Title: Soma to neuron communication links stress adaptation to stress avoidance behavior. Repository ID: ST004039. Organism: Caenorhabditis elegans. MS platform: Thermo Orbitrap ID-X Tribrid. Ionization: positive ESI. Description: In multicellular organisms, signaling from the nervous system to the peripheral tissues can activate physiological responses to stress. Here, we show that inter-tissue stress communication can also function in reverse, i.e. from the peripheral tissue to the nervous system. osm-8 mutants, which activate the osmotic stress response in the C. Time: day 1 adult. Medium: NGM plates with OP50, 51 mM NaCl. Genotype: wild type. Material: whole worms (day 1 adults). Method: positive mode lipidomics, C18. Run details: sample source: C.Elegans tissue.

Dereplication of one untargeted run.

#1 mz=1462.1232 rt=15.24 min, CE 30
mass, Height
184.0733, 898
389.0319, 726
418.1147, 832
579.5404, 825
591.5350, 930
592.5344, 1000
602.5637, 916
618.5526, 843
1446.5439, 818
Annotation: No annotation.

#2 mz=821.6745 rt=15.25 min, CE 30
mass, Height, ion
86.0964, 19, 
184.0520, 36, 
184.0732, 1000, C5H15NO4P+
185.0771, 25, 
Annotation: Composition C45H94N2O8P+; not identified further. Class: Glycerophospholipids. (p = 0.98)

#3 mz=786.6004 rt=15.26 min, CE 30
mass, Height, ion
86.0962, 37, 
109.1009, 35, 
170.0574, 77, C4H13NO4P+
184.0524, 58, 
184.0730, 1000, C5H15NO4P+
184.0930, 56, 
185.0760, 33, 
617.5468, 309, 
627.7917, 36, 
Annotation: PC 36:2, C44H84NO8P, [M+H]+; phosphatidylcholine by its class-specific fragments.

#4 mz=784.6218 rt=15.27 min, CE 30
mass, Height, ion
86.0965, 88, C5H12N+
146.9823, 160, 
184.0731, 1000, C5H15NO4P+
643.5684, 281, 
644.5742, 40, 
Annotation: Likely formula C45H86NO7P ([M+H]+, ion C45H87NO7P+). Class: Glycerophospholipids. (p = 0.92)

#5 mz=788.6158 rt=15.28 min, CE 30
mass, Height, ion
86.0962, 26, 
124.9996, 15, 
184.0733, 1000, C5H15NO4P+
788.6152, 14, precursor
Annotation: Likely formula C44H86NO8P ([M+H]+, ion C44H87NO8P+). Class: Glycerophospholipids. (p = 0.99)

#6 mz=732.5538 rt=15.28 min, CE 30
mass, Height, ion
81.0698, 56, C6H9+
83.0854, 62, C6H11+
85.1010, 32, 
95.0852, 94, C7H11+
97.1009, 61, C7H13+
107.0854, 10, 
109.1009, 67, C8H13+
111.1163, 31, 
121.1008, 26, 
123.1165, 36, 
135.1168, 28, 
137.1321, 18, 
149.1318, 17, 
151.1481, 14, 
163.1480, 10, 
233.2267, 13, 
239.2359, 15, 
251.2367, 13, 
267.2675, 19, 
279.2679, 10, 
294.2786, 24, 
322.3100, 10, 
325.2711, 14, 
341.3065, 15, 
353.3051, 13, 
591.5342, 1000, C38H71O4+
592.5372, 137, 
Annotation: Level 3: PE 35:1 | C40H78NO8P | [M+H]+. Only the total of carbons and double bonds is known.

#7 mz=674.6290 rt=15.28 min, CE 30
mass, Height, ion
71.0854, 1000, C5H11+
97.1013, 769, C7H13+
107.0232, 458, 
111.1176, 455, C8H15+
Annotation: Composition C40H84NO6+; not identified further. This ion alone may not settle the call. (p = 0.91)

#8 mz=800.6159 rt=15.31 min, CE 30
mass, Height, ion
86.0966, 34, 
125.0004, 21, 
184.0731, 1000, C5H15NO4P+
800.6243, 20, 
Annotation: Likely formula C45H86NO8P ([M+H]+, ion C45H87NO8P+). Class: Glycerophospholipids. (p = 0.98)

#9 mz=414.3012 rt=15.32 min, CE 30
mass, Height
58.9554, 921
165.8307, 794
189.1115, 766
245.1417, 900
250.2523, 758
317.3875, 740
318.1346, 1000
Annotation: Not annotated.

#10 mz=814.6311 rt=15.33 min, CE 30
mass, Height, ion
86.0963, 29, 
124.9996, 17, 
184.0733, 1000, C5H15NO4P+
185.0765, 12, 
814.6312, 18, precursor
Annotation: Likely formula C46H88NO8P ([M+H]+, ion C46H89NO8P+). Class: Glycerophospholipids. (p = 1.00)

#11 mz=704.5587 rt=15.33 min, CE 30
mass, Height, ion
81.0698, 44, C6H9+
83.0855, 104, C6H11+
85.1010, 295, C6H13+
97.1010, 119, C7H13+
99.1167, 52, C7H15+
109.1006, 41, C8H13+
111.1167, 74, C8H15+
121.9739, 32, 
149.8420, 30, 
308.2947, 64, C20H38NO+
325.2703, 28, 
326.2774, 76, 
403.2368, 32, 
563.5396, 1000, C37H71O3+
564.5442, 87, 
Annotation: Composition C39H79NO7P+; not identified further. Class: Glycerophospholipids. (p = 0.97)

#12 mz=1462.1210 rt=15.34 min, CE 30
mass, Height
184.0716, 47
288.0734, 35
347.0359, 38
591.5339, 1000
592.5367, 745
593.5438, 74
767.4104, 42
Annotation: No confident match or formula.

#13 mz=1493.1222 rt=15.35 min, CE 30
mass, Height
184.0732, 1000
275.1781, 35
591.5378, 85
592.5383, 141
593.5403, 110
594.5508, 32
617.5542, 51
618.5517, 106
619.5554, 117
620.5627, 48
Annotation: No annotation.

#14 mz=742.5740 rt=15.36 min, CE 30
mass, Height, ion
81.0698, 170, C6H9+
83.0856, 271, C6H11+
84.0207, 81, 
85.1008, 342, C6H13+
97.1012, 272, C7H13+
102.0762, 69, 
111.1168, 200, C8H15+
263.2304, 83, 
307.2996, 82, C21H39O+
601.5547, 1000, C40H73O3+
Annotation: Composition C42H81NO7P+; not identified further. Class: Glycerophospholipids. (p = 0.97)

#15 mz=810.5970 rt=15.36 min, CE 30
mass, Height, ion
86.0963, 280, C5H12N+
90.0668, 19, 
95.0848, 24, 
97.1011, 21, 
143.0015, 17, 
146.9600, 18, 
146.9816, 1000, C2H5NaO4P+
184.0731, 190, 
265.2526, 18, 
352.7864, 15, 
467.2526, 30, C23H41NaO6P+
469.2708, 25, 
526.3179, 16, 
605.5508, 321, 
606.5533, 41, 
627.5319, 608, 
628.5624, 395, 
751.5237, 368, C41H77NaO8P+ (loss of C3H9N)
752.5536, 361, 
760.6669, 15, 
810.5984, 276, precursor
Annotation: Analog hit: PC 34:1 | [M+Na]+ | delta +28.0313 | +C2H4. (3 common, 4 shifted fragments) Likely C44H86NO8P, observed as [M+Na]+. The formula is firmer than the structure.

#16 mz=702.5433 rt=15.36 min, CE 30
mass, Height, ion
81.0701, 37, 
83.0855, 43, C6H11+
89.0595, 52, 
93.0696, 27, 
95.0858, 53, C7H11+
97.0652, 25, 
97.1013, 38, 
107.0855, 25, 
111.1170, 27, 
121.1017, 31, 
133.0858, 53, 
135.1170, 47, C10H15+
149.1331, 29, 
233.2275, 39, 
280.3005, 63, 
293.2868, 34, 
311.2588, 90, 
325.2357, 21, 
325.2736, 1000, C20H37O3+
326.2780, 51, 
378.2755, 218, C19H41NO4P+
Annotation: Composition C39H77NO7P+; not identified further. Class: Glycerophospholipids. (p = 0.97)

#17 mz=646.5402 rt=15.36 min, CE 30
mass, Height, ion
71.0855, 74, C5H11+
81.0700, 82, C6H9+
83.0855, 46, C6H11+
91.0542, 64, C7H7+
93.0697, 57, C7H9+
95.0855, 91, C7H11+
105.0697, 42, C8H9+
107.0853, 56, C8H11+
109.1011, 75, C8H13+
117.0699, 61, C9H9+
119.0858, 71, C9H11+
121.1010, 57, C9H13+
123.1169, 50, C9H15+
131.0854, 112, C10H11+
135.1175, 67, C10H15+
145.1017, 79, C11H13+
147.1173, 36, 
157.1005, 35, 
159.1170, 57, C12H15+
171.1179, 42, 
173.1326, 57, C13H17+
175.1484, 48, C13H19+
183.1170, 63, C14H15+
185.1319, 68, C14H17+
187.1488, 60, 
197.1331, 49, 
199.1488, 57, 
201.1639, 179, C15H21+
211.1497, 62, 
267.2104, 91, C20H27+
271.2619, 46, C17H35O2+
285.2222, 105, 
327.2386, 37, 
327.2890, 1000, C20H39O3+
328.2908, 60, 
359.2580, 156, C23H35O3+
Annotation: Likely formula C40H68O5 ([M+NH4]+, ion C40H72NO5+). Class: Glycerolipids. (p = 0.96)

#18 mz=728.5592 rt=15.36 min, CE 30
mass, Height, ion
81.0699, 87, C6H9+
83.0856, 59, C6H11+
93.0694, 47, C7H9+
95.0855, 67, C7H11+
97.1011, 42, C7H13+
106.9226, 44, 
109.1014, 53, C8H13+
111.1167, 47, C8H15+
121.1013, 66, C9H13+
135.1174, 89, C10H15+
163.8582, 37, 
292.3019, 73, 
325.2732, 229, C20H37O3+
337.2744, 166, 
339.2892, 1000, C21H39O3+
340.2922, 58, 
351.2913, 94, 
390.2758, 229, C20H41NO4P+
391.2774, 54, 
404.2894, 46, 
587.5457, 52, 
703.7916, 44, 
Annotation: Likely formula C41H78NO7P ([M+H]+, ion C41H79NO7P+). Class: Glycerophospholipids. (p = 0.97)
